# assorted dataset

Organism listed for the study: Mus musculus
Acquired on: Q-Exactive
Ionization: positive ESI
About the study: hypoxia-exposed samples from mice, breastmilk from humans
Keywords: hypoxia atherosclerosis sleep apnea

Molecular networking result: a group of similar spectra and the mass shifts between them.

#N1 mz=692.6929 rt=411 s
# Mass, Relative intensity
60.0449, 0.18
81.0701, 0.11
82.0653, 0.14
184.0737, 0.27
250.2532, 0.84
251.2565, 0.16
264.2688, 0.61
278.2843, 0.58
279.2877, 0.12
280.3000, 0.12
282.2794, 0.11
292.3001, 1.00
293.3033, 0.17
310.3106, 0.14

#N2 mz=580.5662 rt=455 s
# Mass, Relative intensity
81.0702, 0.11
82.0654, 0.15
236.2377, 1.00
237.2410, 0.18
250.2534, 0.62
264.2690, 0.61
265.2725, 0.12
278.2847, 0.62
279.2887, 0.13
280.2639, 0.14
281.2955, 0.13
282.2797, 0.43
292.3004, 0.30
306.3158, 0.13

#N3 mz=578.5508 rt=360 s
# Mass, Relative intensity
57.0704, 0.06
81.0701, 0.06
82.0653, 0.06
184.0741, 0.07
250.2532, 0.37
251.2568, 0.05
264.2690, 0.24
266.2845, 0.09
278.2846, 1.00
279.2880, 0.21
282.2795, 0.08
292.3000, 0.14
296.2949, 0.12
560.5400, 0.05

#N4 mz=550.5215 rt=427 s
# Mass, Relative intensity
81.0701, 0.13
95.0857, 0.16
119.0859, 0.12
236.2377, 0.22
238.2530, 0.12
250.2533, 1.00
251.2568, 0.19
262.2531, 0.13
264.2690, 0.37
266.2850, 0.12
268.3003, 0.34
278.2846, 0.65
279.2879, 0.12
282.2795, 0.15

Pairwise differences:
N3 to N1: +114.1422, +C8H18
N2 to N1: +112.1267, +C8H16
N4 to N2: +30.0447, +C2H6

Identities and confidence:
N3: Fragment formulas: 296.2949 C19H38NO+, 292.3000 C20H38N+, 278.2846 C19H36N+, 266.2845 C18H36N+, 264.2690 C18H34N+, 250.2532 C17H32N+. C37H72NO3+; most likely C37H71NO3 as [M+H]+. No structure assigned. (p = 0.97)
N1: Assigned ions: 292.3001 C20H38N+, 278.2843 C19H36N+, 264.2688 C18H34N+, 250.2532 C17H32N+. ceramide; Cer 45:1;O2; C45H89NO3; [M+H]+.
N2: Assigned ions: 278.2847 C19H36N+, 236.2377 C16H30N+. [M+H]+ of Cer 37:1;O2, C37H73NO3 (rule-based lipid annotation). Only the total of carbons and double bonds is known.
N4: Fragment formulas: 278.2846 C19H36N+, 264.2690 C18H34N+, 250.2533 C17H32N+. Cer 35:2;O2, C35H67NO3, [M+H]+; ceramide by its class-specific fragments.
